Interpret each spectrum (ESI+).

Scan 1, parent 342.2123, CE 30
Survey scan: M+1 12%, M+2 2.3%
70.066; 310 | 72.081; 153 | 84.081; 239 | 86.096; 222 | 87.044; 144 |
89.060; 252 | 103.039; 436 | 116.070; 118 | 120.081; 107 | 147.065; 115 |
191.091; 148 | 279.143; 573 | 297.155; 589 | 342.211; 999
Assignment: Composition C14H32NO8+; not identified further. It comes off at 4.8 min.
Annotated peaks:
  87.044 C4H7O2+
  89.060 C4H9O2+
  103.039 C4H7O3+
  147.065 C6H11O4+ (C8H21NO4 lost)
  279.143 C12H23O7+ (C2H9NO lost)
  297.155 C12H25O8+ (C2H7N lost)
  342.211 C14H32NO8+ precursor

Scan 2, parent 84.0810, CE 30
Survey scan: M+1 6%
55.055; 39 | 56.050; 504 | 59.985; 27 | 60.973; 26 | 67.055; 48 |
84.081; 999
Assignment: Composition C5H10N+; not identified further. It comes off at 5.1 min.
Candidates, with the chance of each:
  Prolinol, OCC1CCCN1 as [M+H-H2O]+ (0.11)
  piperidin-3-ol, OC1CCCNC1 as [M+H-H2O]+ (0.10)
  Tetrahydropyridine, C1=CNCCC1 as [M+H]+ (0.05)
  something else (0.74)
Annotated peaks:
  55.055 C4H7+ (CH3N lost)
  56.050 C3H6N+ (C2H4 lost)
  67.055 C5H7+ (NH3 lost)
  84.081 C5H10N+ precursor

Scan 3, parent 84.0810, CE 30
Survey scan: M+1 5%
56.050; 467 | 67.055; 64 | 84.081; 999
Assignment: Composition C5H10N+; not identified further. May be an in-source fragment. It comes off at 4.8 min.
Annotated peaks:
  56.050 C3H6N+ (C2H4 lost)
  67.055 C5H7+ (NH3 lost)
  84.081 C5H10N+ precursor

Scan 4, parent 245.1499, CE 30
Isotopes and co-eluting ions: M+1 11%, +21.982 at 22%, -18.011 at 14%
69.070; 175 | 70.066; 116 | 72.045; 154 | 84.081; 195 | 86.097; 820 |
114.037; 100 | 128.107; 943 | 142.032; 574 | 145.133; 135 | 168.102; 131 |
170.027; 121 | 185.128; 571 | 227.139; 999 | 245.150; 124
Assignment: Likely formula C11H20N2O4 ([M+H]+, ion C11H21N2O4+). It comes off at 4.4 min.
Candidates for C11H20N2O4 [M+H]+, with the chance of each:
  CC(=O)NCCCCCNC(=O)CCC(=O)O (in silico) (0.22)
  something else (0.78)
Annotated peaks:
  69.070 C5H9+ (C6H12N2O4 lost)
  70.066 C4H8N+ (C7H13NO4 lost)
  72.045 C3H6NO+ (C8H15NO3 lost)
  84.081 C5H10N+ (C6H11NO4 lost)
  86.097 C5H12N+ (C6H9NO4 lost)
  128.107 C7H14NO+ (C4H7NO3 lost)
  145.133 C7H17N2O+ (C4H4O3 lost)
  168.102 C9H14NO2+ (C2H7NO2 lost)
  185.128 C9H17N2O2+ (C2H4O2 lost)
  227.139 C11H19N2O3+ (H2O lost)
  245.150 C11H21N2O4+ precursor

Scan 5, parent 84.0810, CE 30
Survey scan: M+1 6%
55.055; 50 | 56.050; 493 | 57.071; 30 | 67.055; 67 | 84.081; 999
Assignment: Composition C5H10N+; not identified further. It comes off at 4.6 min.
Candidates, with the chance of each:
  Prolinol, OCC1CCCN1 as [M+H-H2O]+ (0.21)
  piperidin-3-ol, OC1CCCNC1 as [M+H-H2O]+ (0.10)
  Tetrahydropyridine, C1=CNCCC1 as [M+H]+ (0.05)
  something else (0.64)
Annotated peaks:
  55.055 C4H7+ (CH3N lost)
  56.050 C3H6N+ (C2H4 lost)
  57.071 C4H9+ (HCN lost)
  67.055 C5H7+ (NH3 lost)
  84.081 C5H10N+ precursor

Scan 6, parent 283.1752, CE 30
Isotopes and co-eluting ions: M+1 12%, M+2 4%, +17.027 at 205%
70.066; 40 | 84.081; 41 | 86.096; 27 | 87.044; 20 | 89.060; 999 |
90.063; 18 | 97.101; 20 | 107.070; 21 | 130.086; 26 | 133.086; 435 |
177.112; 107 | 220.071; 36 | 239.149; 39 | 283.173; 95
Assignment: Putatively Hexaethylene glycol (C12H26O7, [M+H]+): C(COCCOCCOCCOCCO)OCCO Regioisomers cannot be ruled out by MS2. It comes off at 4.9 min.
Annotated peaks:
  87.044 C4H7O2+ (C8H20O5 lost)
  89.060 C4H9O2+ (C8H18O5 lost)
  133.086 C6H13O3+ (C6H14O4 lost)
  177.112 C8H17O4+ (C4H10O3 lost)
  239.149 C10H23O6+ (C2H4O lost)
  283.173 C12H27O7+ precursor

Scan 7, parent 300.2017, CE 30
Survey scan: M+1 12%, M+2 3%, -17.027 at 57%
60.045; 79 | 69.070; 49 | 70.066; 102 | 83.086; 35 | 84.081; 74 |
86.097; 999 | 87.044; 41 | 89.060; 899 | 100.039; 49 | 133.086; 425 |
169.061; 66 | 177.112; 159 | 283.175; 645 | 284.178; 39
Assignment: Composition C12H30NO7+; not identified further. Likely class: Organooxygen compounds. It comes off at 4.7 min.
Annotated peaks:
  69.070 C5H9+
  87.044 C4H7O2+
  89.060 C4H9O2+
  133.086 C6H13O3+ (C6H17NO4 lost)
  283.175 C12H27O7+ (NH3 lost)

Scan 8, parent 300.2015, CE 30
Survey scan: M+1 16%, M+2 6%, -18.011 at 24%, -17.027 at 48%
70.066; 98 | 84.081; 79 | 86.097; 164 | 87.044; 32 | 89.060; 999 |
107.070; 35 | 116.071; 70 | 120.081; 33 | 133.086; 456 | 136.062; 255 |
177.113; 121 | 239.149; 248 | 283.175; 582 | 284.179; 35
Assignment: Best structure, with high confidence: Hexaethylene glycol, OCCOCCOCCOCCOCCOCCO (C12H26O7, [M+NH4]+). It comes off at 4.5 min.
Candidates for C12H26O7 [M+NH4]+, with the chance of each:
  Hexaethylene glycol, OCCOCCOCCOCCOCCOCCO (0.91)
  something else (0.09)
Annotated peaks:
  89.060 C4H9O2+
  133.086 C6H13O3+ (C6H17NO4 lost)
  239.149 C10H23O6+ (C2H7NO lost)
  283.175 C12H27O7+ (NH3 lost)

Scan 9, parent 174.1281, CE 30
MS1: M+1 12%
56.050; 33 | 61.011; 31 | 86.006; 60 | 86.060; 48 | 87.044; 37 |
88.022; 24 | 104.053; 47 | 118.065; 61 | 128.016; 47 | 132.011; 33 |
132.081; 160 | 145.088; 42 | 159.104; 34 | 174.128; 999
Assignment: Composition C12H16N+; not identified further. It comes off at 4.6 min.
Candidates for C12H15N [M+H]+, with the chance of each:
  2,2,4-Trimethyl-1,2-dihydroquinoline, CC1=CC(C)(C)Nc2ccccc21 (0.23)
  something else (0.77)
Annotated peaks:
  56.050 C3H6N+ (C9H10 lost)
  118.065 C8H8N+ (C4H8 lost)
  132.081 C9H10N+ (C3H6 lost)
  145.088 C10H11N+•
  159.104 C11H13N+•
  174.128 C12H16N+ precursor

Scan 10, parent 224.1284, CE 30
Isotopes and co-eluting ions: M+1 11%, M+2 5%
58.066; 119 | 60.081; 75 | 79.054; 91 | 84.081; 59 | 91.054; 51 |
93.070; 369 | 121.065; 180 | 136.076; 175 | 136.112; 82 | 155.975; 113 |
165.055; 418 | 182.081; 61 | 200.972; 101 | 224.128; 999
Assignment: Composition C12H18NO3+; not identified further. It comes off at 5.3 min.
Annotated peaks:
  58.066 C3H8N+ (C9H10O3 lost)
  60.081 C3H10N+ (C9H8O3 lost)
  79.054 C6H7+ (C6H11NO3 lost)
  84.081 C5H10N+ (C7H8O3 lost)
  91.054 C7H7+ (C5H11NO3 lost)
  93.070 C7H9+ (C5H9NO3 lost)
  121.065 C8H9O+ (C4H9NO2 lost)
  136.076 C8H10NO+ (C4H8O2 lost)
  136.112 C9H14N+ (C3H4O3 lost)
  165.055 C9H9O3+ (C3H9N lost)
  182.081 C9H12NO3+ (C3H6 lost)
  224.128 C12H18NO3+ precursor

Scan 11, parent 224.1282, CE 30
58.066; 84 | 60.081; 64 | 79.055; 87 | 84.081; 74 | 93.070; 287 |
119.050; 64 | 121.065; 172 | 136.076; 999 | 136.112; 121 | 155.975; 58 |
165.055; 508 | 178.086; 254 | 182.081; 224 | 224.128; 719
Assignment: Composition C12H18NO3+; not identified further. It comes off at 4.8 min.
Annotated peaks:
  58.066 C3H8N+ (C9H10O3 lost)
  60.081 C3H10N+ (C9H8O3 lost)
  79.055 C6H7+ (C6H11NO3 lost)
  84.081 C5H10N+ (C7H8O3 lost)
  93.070 C7H9+ (C5H9NO3 lost)
  119.050 C8H7O+ (C4H11NO2 lost)
  121.065 C8H9O+ (C4H9NO2 lost)
  136.076 C8H10NO+ (C4H8O2 lost)
  136.112 C9H14N+ (C3H4O3 lost)
  165.055 C9H9O3+ (C3H9N lost)
  178.086 C10H12NO2+ (C2H6O lost)
  182.081 C9H12NO3+ (C3H6 lost)
  224.128 C12H18NO3+ precursor

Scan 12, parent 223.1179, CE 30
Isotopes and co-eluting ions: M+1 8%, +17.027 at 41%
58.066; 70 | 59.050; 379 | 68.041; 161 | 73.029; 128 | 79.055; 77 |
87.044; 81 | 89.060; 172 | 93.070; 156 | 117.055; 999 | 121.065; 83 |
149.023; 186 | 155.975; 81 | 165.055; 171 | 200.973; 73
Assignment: Likely formula C9H18O6 ([M+H]+, ion C9H19O6+). It comes off at 5.0 min.
Candidates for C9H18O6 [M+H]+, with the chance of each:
  methyl 2-[2-[2-(2-hydroxyethoxy)ethoxy]ethoxy]acetate, COC(=O)COCCOCCOCCO (0.09)
  2-[2-(2-hydroxyethoxy)ethoxy]ethyl 2-methoxyacetate, COCC(=O)OCCOCCOCCO (0.04)
  something else (0.87)
Annotated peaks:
  59.050 C3H7O+ (C6H12O5 lost)
  73.029 C3H5O2+ (C6H14O4 lost)
  79.055 C6H7+ (C3H12O6 lost)
  87.044 C4H7O2+ (C5H12O4 lost)
  89.060 C4H9O2+ (C5H10O4 lost)
  93.070 C7H9+ (C2H10O6 lost)
  117.055 C5H9O3+ (C4H10O3 lost)
  121.065 C8H9O+ (CH10O5 lost)

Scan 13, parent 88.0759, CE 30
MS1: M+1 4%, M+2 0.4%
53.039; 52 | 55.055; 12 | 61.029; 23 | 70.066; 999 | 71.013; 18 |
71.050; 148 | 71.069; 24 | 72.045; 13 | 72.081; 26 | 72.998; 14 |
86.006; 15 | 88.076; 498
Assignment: Composition C4H10NO+; not identified further. May be an in-source fragment. It comes off at 5.2 min.
Annotated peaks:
  53.039 C4H5+ (H2O + NH3 lost)
  70.066 C4H8N+ (H2O lost)
  71.050 C4H7O+ (NH3 lost)
  88.076 C4H10NO+ precursor

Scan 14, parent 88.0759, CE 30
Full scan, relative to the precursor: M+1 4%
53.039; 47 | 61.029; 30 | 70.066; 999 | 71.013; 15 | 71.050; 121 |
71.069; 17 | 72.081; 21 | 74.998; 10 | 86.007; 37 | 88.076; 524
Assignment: Likely formula C4H9NO ([M+H]+, ion C4H10NO+). It comes off at 4.9 min.
Candidates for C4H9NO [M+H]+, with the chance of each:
  3-iminobutan-2-ol, CC(=N)C(C)O (0.13)
  4-iminobutan-2-ol, CC(O)CC=N (0.08)
  4-iminobutan-1-ol, N=CCCCO (0.05)
  something else (0.74)
Annotated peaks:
  53.039 C4H5+ (H2O + NH3 lost)
  70.066 C4H8N+ (H2O lost)
  71.050 C4H7O+ (NH3 lost)
  88.076 C4H10NO+ precursor

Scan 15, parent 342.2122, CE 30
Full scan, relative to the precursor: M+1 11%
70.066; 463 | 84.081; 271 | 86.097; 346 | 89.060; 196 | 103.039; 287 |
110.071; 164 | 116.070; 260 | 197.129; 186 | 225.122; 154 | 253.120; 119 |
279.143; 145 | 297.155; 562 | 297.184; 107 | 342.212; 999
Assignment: Composition C14H32NO8+; not identified further. It comes off at 4.6 min.
Annotated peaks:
  89.060 C4H9O2+
  103.039 C4H7O3+
  279.143 C12H23O7+ (C2H9NO lost)
  297.155 C12H25O8+ (C2H7N lost)
  342.212 C14H32NO8+ precursor

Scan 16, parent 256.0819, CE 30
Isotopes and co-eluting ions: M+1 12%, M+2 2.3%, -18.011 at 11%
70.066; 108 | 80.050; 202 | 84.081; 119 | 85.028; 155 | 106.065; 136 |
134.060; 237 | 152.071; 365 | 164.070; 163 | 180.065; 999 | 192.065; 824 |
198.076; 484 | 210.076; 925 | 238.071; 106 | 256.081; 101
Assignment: Likely formula C11H13NO6 ([M+H]+, ion C11H14NO6+). It comes off at 4.8 min.
Annotated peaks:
  70.066 C4H8N+ (C7H6O6 lost)
  80.050 C5H6N+ (C6H8O6 lost)
  84.081 C5H10N+ (C6H4O6 lost)
  85.028 C4H5O2+ (C7H9NO4 lost)
  106.065 C7H8N+ (C4H6O6 lost)
  134.060 C8H8NO+ (C3H6O5 lost)
  152.071 C8H10NO2+ (C3H4O4 lost)
  164.070 C9H10NO2+ (C2H4O4 lost)
  180.065 C9H10NO3+ (C2H4O3 lost)
  192.065 C10H10NO3+ (CH2O2 + H2O lost)
  198.076 C9H12NO4+ (C2H2O2 lost)
  210.076 C10H12NO4+ (CH2O2 lost)
  238.071 C11H12NO5+ (H2O lost)
  256.081 C11H14NO6+ precursor

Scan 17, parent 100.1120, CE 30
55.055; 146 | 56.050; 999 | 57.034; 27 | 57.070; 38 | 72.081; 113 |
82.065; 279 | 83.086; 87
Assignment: Likely formula C6H13N ([M+H]+, ion C6H14N+). It comes off at 4.9 min.
Candidates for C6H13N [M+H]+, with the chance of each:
  Cyclohexylamine, NC1CCCCC1 (0.44)
  something else (0.56)
Annotated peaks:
  55.055 C4H7+ (C2H7N lost)
  56.050 C3H6N+ (C3H8 lost)
  72.081 C4H10N+ (C2H4 lost)
  83.086 C6H11+ (NH3 lost)

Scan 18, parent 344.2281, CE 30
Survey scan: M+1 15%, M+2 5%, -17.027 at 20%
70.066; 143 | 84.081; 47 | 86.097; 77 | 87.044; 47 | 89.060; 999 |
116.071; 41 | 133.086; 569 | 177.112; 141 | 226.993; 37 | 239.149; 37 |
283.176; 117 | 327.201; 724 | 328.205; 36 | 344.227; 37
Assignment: Best structure, with high confidence: heptaethylene glycol, OCCOCCOCCOCCOCCOCCOCCO (C14H30O8, [M+NH4]+). It comes off at 5.1 min.
Candidates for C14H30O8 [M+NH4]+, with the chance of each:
  heptaethylene glycol, OCCOCCOCCOCCOCCOCCOCCO (0.93)
  something else (0.07)
Annotated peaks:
  87.044 C4H7O2+
  89.060 C4H9O2+
  133.086 C6H13O3+
  177.112 C8H17O4+ (C6H17NO4 lost)
  283.176 C12H27O7+ (C2H7NO lost)
  327.201 C14H31O8+ (NH3 lost)
  344.227 C14H34NO8+ precursor

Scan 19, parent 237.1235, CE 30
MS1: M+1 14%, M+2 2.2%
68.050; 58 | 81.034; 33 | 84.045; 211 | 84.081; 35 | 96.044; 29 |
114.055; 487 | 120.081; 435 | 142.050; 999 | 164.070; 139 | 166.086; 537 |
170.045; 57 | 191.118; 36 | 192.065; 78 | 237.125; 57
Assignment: Composition C12H17N2O3+; not identified further. Likely class: Carboxylic acids and derivatives. It comes off at 4.6 min.
Annotated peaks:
  68.050 C4H6N+ (C8H11NO3 lost)
  84.045 C4H6NO+ (C8H11NO2 lost)
  114.055 C5H8NO2+ (C7H9NO lost)
  120.081 C8H10N+ (C4H7NO3 lost)
  142.050 C6H8NO3+ (C6H9N lost)
  164.070 C9H10NO2+ (C3H7NO lost)
  166.086 C9H12NO2+ (C3H5NO lost)
  192.065 C10H10NO3+ (C2H7N lost)
  237.125 C12H17N2O3+ precursor

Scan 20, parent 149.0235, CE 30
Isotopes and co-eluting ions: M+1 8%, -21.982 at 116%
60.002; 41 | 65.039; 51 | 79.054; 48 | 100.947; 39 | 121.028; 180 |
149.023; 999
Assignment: Composition C8H5O3+; not identified further. It comes off at 5.1 min.
Annotated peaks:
  65.039 C5H5+ (C3O3 lost)
  121.028 C7H5O2+ (CO lost)
  149.023 C8H5O3+ precursor

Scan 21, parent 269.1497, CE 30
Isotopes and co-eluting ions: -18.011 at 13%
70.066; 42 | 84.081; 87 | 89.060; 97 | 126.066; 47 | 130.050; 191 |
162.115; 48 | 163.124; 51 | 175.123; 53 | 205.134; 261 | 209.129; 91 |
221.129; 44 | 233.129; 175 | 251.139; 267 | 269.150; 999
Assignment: Tentative composition C13H21N2O4+. It comes off at 5.1 min.
Annotated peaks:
  70.066 C4H8N+ (C9H13NO4 lost)
  84.081 C5H10N+ (C8H11NO4 lost)
  89.060 C4H9O2+ (C9H12N2O2 lost)
  130.050 C5H8NO3+ (C8H13NO lost)
  162.115 C10H14N2+•
  163.124 C10H15N2+ (C3H6O4 lost)
  175.123 C11H15N2+ (C2H6O4 lost)
  205.134 C12H17N2O+ (CH2O2 + H2O lost)
  209.129 C11H17N2O2+ (C2H4O2 lost)
  221.129 C12H17N2O2+ (CH4O2 lost)
  233.129 C13H17N2O2+ (2 H2O lost)
  251.139 C13H19N2O3+ (H2O lost)
  269.150 C13H21N2O4+ precursor

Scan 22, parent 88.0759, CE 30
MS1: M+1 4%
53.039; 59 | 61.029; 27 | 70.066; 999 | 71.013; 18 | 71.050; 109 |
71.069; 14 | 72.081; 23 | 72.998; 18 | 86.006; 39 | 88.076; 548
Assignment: Likely formula C4H9NO ([M+H]+, ion C4H10NO+). It comes off at 4.6 min.
Candidates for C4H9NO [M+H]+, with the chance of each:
  3-iminobutan-2-ol, CC(=N)C(C)O (0.13)
  4-iminobutan-2-ol, CC(O)CC=N (0.08)
  4-iminobutan-1-ol, N=CCCCO (0.05)
  something else (0.74)
Annotated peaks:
  53.039 C4H5+ (H2O + NH3 lost)
  70.066 C4H8N+ (H2O lost)
  71.050 C4H7O+ (NH3 lost)
  88.076 C4H10NO+ precursor

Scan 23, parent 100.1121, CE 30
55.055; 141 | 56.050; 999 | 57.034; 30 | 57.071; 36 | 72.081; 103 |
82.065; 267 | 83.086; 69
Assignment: Likely formula C6H13N ([M+H]+, ion C6H14N+). It comes off at 4.6 min.
Candidates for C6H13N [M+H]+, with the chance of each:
  Cyclohexylamine, NC1CCCCC1 (0.21)
  4-Methylpiperidine, CC1CCNCC1 (0.08)
  Hexamethyleneimine, C1CCCNCC1 (0.03)
  something else (0.68)
Annotated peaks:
  55.055 C4H7+ (C2H7N lost)
  56.050 C3H6N+ (C3H8 lost)
  72.081 C4H10N+ (C2H4 lost)
  83.086 C6H11+ (NH3 lost)

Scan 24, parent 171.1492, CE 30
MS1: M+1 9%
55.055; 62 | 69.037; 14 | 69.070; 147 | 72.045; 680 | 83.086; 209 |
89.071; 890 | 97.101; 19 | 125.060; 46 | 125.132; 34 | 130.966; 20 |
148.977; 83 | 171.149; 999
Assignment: Likely formula C9H18N2O ([M+H]+, ion C9H19N2O+). It comes off at 5.1 min.
Candidates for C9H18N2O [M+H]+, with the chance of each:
  3-Cyclohexyl-1,1-dimethylurea, CN(C)C(=O)NC1CCCCC1 (0.28)
  something else (0.72)
Annotated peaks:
  55.055 C4H7+ (C5H12N2O lost)
  69.070 C5H9+ (C4H10N2O lost)
  72.045 C3H6NO+ (C6H13N lost)
  83.086 C6H11+ (C3H8N2O lost)
  89.071 C3H9N2O+ (C6H10 lost)
  171.149 C9H19N2O+ precursor

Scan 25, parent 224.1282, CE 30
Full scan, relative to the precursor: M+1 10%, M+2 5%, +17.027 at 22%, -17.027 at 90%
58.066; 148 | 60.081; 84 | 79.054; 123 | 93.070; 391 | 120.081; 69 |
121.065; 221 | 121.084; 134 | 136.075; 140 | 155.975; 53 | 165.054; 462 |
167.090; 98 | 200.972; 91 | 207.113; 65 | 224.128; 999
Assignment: Composition C12H18NO3+; not identified further. It comes off at 4.5 min.
Annotated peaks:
  58.066 C3H8N+ (C9H10O3 lost)
  60.081 C3H10N+ (C9H8O3 lost)
  79.054 C6H7+ (C6H11NO3 lost)
  93.070 C7H9+ (C5H9NO3 lost)
  120.081 C8H10N+ (C4H8O3 lost)
  121.065 C8H9O+ (C4H9NO2 lost)
  136.075 C8H10NO+ (C4H8O2 lost)
  165.054 C9H9O3+ (C3H9N lost)
  224.128 C12H18NO3+ precursor

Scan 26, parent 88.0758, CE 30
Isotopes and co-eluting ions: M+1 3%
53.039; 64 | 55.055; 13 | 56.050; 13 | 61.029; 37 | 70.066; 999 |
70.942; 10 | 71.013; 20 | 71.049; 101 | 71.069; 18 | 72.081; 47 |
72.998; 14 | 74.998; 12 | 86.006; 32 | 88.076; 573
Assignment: Likely formula C4H9NO ([M+H]+, ion C4H10NO+). It comes off at 4.4 min.
Candidates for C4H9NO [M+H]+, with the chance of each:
  3-iminobutan-2-ol, CC(=N)C(C)O (0.13)
  4-iminobutan-2-ol, CC(O)CC=N (0.08)
  4-iminobutan-1-ol, N=CCCCO (0.05)
  something else (0.74)
Annotated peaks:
  53.039 C4H5+ (H2O + NH3 lost)
  70.066 C4H8N+ (H2O lost)
  71.049 C4H7O+ (NH3 lost)
  88.076 C4H10NO+ precursor

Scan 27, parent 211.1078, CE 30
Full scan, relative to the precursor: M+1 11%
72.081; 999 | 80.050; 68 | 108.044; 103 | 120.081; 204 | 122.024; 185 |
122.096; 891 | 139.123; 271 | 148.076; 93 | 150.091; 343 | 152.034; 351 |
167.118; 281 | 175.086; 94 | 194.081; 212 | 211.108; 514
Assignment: Likely formula C10H14N2O3 ([M+H]+, ion C10H15N2O3+). It comes off at 4.9 min.
Candidates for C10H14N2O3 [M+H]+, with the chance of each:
  NCCCCn1c(C=O)ccc1C(=O)O (in silico) (0.12)
  something else (0.88)
Annotated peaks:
  72.081 C4H10N+ (C6H5NO3 lost)
  80.050 C5H6N+ (C5H9NO3 lost)
  108.044 C6H6NO+ (C4H9NO2 lost)
  120.081 C8H10N+ (C2H5NO3 lost)
  122.024 C6H4NO2+ (C4H11NO lost)
  122.096 C8H12N+ (C2H3NO3 lost)
  139.123 C8H15N2+ (C2O3 lost)
  148.076 C9H10NO+ (CH5NO2 lost)
  150.091 C9H12NO+ (CH3NO2 lost)
  152.034 C7H6NO3+ (C3H9N lost)
  167.118 C9H15N2O+ (CO2 lost)
  175.086 C10H11N2O+ (2 H2O lost)
  194.081 C10H12NO3+ (NH3 lost)
  211.108 C10H15N2O3+ precursor

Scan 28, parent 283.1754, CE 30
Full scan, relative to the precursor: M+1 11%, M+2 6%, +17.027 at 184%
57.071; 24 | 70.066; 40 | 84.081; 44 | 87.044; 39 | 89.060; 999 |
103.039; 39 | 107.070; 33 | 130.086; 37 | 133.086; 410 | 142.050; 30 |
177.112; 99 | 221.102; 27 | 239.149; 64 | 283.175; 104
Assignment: [M+H]+ of C12H26O7. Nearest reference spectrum Hexaethylene glycol, OCCOCCOCCOCCOCCOCCO; the fit is partial, so an isomer is as likely. It comes off at 4.6 min.
Annotated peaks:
  87.044 C4H7O2+ (C8H20O5 lost)
  89.060 C4H9O2+ (C8H18O5 lost)
  133.086 C6H13O3+ (C6H14O4 lost)
  177.112 C8H17O4+ (C4H10O3 lost)
  239.149 C10H23O6+ (C2H4O lost)
  283.175 C12H27O7+ precursor

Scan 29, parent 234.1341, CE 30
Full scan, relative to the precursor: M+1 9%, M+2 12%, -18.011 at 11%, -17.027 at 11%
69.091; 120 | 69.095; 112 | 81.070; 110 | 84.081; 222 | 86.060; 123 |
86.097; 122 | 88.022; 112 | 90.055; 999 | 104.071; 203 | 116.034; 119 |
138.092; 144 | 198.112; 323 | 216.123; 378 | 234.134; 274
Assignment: Likely formula C10H19NO5 ([M+H]+, ion C10H20NO5+). It comes off at 4.8 min.
Candidates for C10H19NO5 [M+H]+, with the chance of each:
  CC(O)C(C)(C)C(O)C(=O)NCCC(=O)O (0.17)
  something else (0.83)
Annotated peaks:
  81.070 C6H9+ (C4H11NO5 lost)
  84.081 C5H10N+ (C5H10O5 lost)
  86.060 C4H8NO+ (C6H12O4 lost)
  86.097 C5H12N+ (C5H8O5 lost)
  90.055 C3H8NO2+ (C7H12O3 lost)
  104.071 C4H10NO2+ (C6H10O3 lost)
  116.034 C4H6NO3+ (C6H14O2 lost)
  138.092 C8H12NO+ (C2H8O4 lost)
  198.112 C10H16NO3+ (2 H2O lost)
  216.123 C10H18NO4+ (H2O lost)
  234.134 C10H20NO5+ precursor

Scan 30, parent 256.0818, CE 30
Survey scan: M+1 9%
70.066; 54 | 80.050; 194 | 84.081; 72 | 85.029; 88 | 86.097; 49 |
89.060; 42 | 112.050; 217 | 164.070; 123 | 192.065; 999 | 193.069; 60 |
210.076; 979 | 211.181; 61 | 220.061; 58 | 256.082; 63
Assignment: Likely formula C11H13NO6 ([M+H]+, ion C11H14NO6+). It comes off at 5.1 min.
Annotated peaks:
  70.066 C4H8N+ (C7H6O6 lost)
  80.050 C5H6N+ (C6H8O6 lost)
  84.081 C5H10N+ (C6H4O6 lost)
  85.029 C4H5O2+ (C7H9NO4 lost)
  89.060 C4H9O2+ (C7H5NO4 lost)
  164.070 C9H10NO2+ (C2H4O4 lost)
  192.065 C10H10NO3+ (CH2O2 + H2O lost)
  210.076 C10H12NO4+ (CH2O2 lost)
  220.061 C11H10NO4+ (2 H2O lost)
  256.082 C11H14NO6+ precursor

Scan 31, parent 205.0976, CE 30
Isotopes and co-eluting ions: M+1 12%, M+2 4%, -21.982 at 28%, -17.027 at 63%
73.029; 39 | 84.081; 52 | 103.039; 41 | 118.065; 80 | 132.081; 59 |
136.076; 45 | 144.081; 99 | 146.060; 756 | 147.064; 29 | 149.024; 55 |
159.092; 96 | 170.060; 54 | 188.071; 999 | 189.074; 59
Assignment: C11H12N2O2, seen as [M+H]+. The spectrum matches Tryptophan, NC(Cc1c[nH]c2ccccc12)C(=O)O (MSI level 2). The spectrum does not separate it from O=C(O)CNCc1c[nH]c2ccccc12. It comes off at 4.7 min.
Annotated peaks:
  118.065 C8H8N+ (C3H5NO2 lost)
  132.081 C9H10N+ (C2H3NO2 lost)
  144.081 C10H10N+ (CH3NO2 lost)
  146.060 C9H8NO+ (C2H5NO lost)
  159.092 C10H11N2+ (CH2O2 lost)
  170.060 C11H8NO+ (H2O + NH3 lost)
  188.071 C11H10NO2+ (NH3 lost)

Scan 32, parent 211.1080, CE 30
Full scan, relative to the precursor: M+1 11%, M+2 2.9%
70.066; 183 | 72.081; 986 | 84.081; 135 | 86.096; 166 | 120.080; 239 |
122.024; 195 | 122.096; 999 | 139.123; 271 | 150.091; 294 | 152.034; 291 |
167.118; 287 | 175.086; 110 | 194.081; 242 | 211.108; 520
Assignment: Composition C10H15N2O3+; not identified further. It comes off at 4.6 min.
Annotated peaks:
  70.066 C4H8N+ (C6H7NO3 lost)
  72.081 C4H10N+ (C6H5NO3 lost)
  84.081 C5H10N+ (C5H5NO3 lost)
  86.096 C5H12N+ (C5H3NO3 lost)
  120.080 C8H10N+ (C2H5NO3 lost)
  122.024 C6H4NO2+ (C4H11NO lost)
  122.096 C8H12N+ (C2H3NO3 lost)
  139.123 C8H15N2+ (C2O3 lost)
  150.091 C9H12NO+ (CH3NO2 lost)
  152.034 C7H6NO3+ (C3H9N lost)
  167.118 C9H15N2O+ (CO2 lost)
  175.086 C10H11N2O+ (2 H2O lost)
  194.081 C10H12NO3+ (NH3 lost)
  211.108 C10H15N2O3+ precursor

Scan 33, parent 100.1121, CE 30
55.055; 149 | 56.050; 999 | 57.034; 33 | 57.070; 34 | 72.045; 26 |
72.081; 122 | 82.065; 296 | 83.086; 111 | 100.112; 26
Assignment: Likely formula C6H13N ([M+H]+, ion C6H14N+). It comes off at 5.1 min.
Candidates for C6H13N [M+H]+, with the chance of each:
  Cyclohexylamine, NC1CCCCC1 (0.44)
  something else (0.56)
Annotated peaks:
  55.055 C4H7+ (C2H7N lost)
  56.050 C3H6N+ (C3H8 lost)
  72.081 C4H10N+ (C2H4 lost)
  83.086 C6H11+ (NH3 lost)
  100.112 C6H14N+ precursor

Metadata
Acquired on: Thermo Scientific Q Exactive Plus
Accession: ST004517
